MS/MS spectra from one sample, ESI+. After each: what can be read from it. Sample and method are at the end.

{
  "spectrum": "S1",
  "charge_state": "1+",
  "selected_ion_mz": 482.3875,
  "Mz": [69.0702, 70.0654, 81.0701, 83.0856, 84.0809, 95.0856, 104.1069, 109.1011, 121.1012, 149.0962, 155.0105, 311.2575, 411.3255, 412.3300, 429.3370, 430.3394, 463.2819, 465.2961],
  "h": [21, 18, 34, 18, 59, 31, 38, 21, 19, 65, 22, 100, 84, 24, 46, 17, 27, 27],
  "annotation": ["C5H9+", "", "C6H9+", "C6H11+", "", "C7H11+", "", "C8H13+", "", "C10H13O+", "", "C19H35O3+", "C28H43O2+", "", "C28H45O3+", "", "", ""]
}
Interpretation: The ion is C28H52NO5+. Class: Steroids and steroid derivatives. Estimated probability 0.98. Elutes at 305 s.

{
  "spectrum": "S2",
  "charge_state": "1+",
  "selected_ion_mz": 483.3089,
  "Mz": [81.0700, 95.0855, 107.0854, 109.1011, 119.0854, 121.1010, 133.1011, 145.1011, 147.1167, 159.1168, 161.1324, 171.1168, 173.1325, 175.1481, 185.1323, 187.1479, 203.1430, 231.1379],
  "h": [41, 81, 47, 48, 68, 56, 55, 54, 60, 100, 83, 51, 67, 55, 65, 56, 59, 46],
  "annotation": ["C6H9+", "C7H11+", "C8H11+", "C8H13+", "C9H11+", "", "", "C11H13+", "C11H15+", "C12H15+", "C12H17+", "C13H15+", "C13H17+", "C13H19+", "C14H17+", "C14H19+", "C14H19O+", "C15H19O2+"]
}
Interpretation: The ion is C30H43O5+. Estimated probability 0.99. Elutes at 282 s.

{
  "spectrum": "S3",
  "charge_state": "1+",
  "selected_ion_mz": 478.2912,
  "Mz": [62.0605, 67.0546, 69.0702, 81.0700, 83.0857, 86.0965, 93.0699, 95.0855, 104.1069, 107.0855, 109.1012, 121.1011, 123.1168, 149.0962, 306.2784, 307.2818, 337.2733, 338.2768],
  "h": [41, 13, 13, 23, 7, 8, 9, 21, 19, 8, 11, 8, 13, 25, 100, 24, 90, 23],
  "annotation": ["C2H8NO+", "C5H7+", "C5H9+", "C6H9+", "C6H11+", "C5H12N+", "C7H9+", "C7H11+", "C5H14NO+", "C8H11+", "C8H13+", "", "C9H15+", "C10H13O+", "C20H36NO+", "", "C21H37O3+", ""]
}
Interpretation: The ion is C23H45NO7P+. Class: Glycerophospholipids. Estimated probability 1.00. Elutes at 302 s.

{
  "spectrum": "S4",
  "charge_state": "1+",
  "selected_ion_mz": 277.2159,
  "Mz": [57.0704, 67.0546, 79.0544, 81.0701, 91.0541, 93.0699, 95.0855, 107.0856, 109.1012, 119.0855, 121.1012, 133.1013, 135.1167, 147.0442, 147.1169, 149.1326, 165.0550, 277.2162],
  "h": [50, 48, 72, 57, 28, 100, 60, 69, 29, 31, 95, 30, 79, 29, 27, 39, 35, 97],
  "annotation": ["C4H9+", "C5H7+", "C6H7+", "C6H9+", "C7H7+", "C7H9+", "C7H11+", "C8H11+", "C8H13+", "C9H11+", "", "", "C10H15+", "", "C11H15+", "C11H17+", "", "precursor"]
}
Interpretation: [M+H-H2O]+ of FA 18:3;O, C18H30O3; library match, given at the level the spectrum supports. (fatty acid). Elutes at 306 s.

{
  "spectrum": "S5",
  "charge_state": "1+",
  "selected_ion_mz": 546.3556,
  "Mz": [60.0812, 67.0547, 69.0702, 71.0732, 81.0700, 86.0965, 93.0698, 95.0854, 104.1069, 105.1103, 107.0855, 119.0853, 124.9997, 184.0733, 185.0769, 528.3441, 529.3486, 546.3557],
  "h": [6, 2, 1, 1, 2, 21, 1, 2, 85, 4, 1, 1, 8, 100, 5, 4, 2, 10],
  "annotation": ["C3H10N+", "", "", "", "", "C5H12N+", "", "", "C5H14NO+", "", "", "", "C2H6O4P+", "C5H15NO4P+", "", "", "", "precursor"]
}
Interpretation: Lipid: LPC 20:3 (C28H52NO7P, [M+H]+). Elutes at 309 s.

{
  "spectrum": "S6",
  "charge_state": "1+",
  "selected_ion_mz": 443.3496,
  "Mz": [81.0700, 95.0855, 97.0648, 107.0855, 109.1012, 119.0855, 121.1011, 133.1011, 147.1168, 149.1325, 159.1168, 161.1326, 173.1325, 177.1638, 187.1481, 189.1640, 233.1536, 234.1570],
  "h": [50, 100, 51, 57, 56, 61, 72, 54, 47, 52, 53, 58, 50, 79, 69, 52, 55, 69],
  "annotation": ["C6H9+", "C7H11+", "", "C8H11+", "C8H13+", "C9H11+", "", "", "C11H15+", "C11H17+", "C12H15+", "C12H17+", "C13H17+", "C13H21+", "C14H19+", "C14H21+", "C15H21O2+", ""]
}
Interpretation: Level 3: related to the [M+H]+ ion of Betulonic acid, C=C(C)C1CCC2(C(=O)O)CCC3(C)C(CCC4C5(C)CCC(=O)C(C)(C)C5CCC43C)C12, with -C (-12.0000 Da). So [M+H]+ of C29H46O3. Treat the relationship as a lead only. Elutes at 297 s.

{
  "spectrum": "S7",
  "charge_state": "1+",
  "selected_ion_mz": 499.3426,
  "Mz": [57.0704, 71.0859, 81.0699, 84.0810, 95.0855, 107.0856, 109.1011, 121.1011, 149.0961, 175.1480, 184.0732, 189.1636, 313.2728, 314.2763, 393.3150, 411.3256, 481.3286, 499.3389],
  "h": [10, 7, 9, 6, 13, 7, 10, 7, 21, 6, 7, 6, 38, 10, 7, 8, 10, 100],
  "annotation": ["C4H9+", "C5H11+", "C6H9+", "", "C7H11+", "C8H11+", "C8H13+", "", "C10H13O+", "C13H19+", "C9H12O4+•", "C14H21+", "C19H37O3+", "", "C28H41O+", "C28H43O2+", "C31H45O4+", "precursor"]
}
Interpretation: Formula only (level 4): ion C31H47O5+; adduct uncertain. Elutes at 304 s.

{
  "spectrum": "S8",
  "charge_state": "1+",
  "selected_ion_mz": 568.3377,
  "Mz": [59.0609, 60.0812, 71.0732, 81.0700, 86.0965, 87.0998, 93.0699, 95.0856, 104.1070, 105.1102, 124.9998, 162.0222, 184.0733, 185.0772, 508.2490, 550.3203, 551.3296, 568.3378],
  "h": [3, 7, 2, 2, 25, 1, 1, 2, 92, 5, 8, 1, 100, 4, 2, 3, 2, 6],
  "annotation": ["", "C3H10N+", "", "", "C5H12N+", "", "", "", "C5H14NO+", "", "C2H6O4P+", "", "C5H15NO4P+", "", "", "", "", "precursor"]
}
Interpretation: Fragments are those of a lysophosphatidylcholine. Mass fits LPC 22:6, C30H50NO7P, as [M+H]+. Elutes at 304 s.

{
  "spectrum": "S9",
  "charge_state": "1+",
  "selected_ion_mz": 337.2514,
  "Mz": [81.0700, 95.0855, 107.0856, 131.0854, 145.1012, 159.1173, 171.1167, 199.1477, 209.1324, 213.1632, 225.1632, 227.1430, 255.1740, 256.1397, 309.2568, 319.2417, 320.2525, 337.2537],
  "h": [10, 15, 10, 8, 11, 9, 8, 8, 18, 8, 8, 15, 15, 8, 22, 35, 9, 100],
  "annotation": ["C6H9+", "C7H11+", "C8H11+", "C10H11+", "C11H13+", "C12H15+", "C13H15+", "C15H19+", "C16H17+", "C16H21+", "C17H21+", "C16H19O+", "C18H23O+", "", "C23H33+", "C24H31+", "", "precursor"]
}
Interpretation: The ion is C24H33O+. Possibly formed in the source. Estimated probability 0.90. Elutes at 285 s.

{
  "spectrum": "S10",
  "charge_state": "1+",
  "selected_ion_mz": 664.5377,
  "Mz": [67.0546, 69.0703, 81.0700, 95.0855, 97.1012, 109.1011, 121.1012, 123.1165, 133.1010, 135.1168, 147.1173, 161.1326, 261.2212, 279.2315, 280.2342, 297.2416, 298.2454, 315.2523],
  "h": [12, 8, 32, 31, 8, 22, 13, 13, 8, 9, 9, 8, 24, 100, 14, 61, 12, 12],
  "annotation": ["C5H7+", "C5H9+", "C6H9+", "C7H11+", "C7H13+", "C8H13+", "", "C9H15+", "", "C10H15+", "C11H15+", "C12H17+", "C18H29O+", "C18H31O2+", "", "C18H33O3+", "", "C18H35O4+"]
}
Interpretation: Likely formula C36H70O9 ([M+NH4]+, ion C36H74NO9+). Class: Fatty Acyls. Estimated probability 0.93. Elutes at 295 s.

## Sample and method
Species: Mus musculus
Mass spectrometer: Q Exactive
Preparation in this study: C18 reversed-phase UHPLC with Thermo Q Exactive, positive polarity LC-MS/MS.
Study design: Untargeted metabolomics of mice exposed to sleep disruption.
Strain: C57BL/6N
Method: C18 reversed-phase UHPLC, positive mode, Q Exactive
Treatment: sleep disruption (group not specified)
Project: ONR MouseStudy
Tags: Sleep disruption
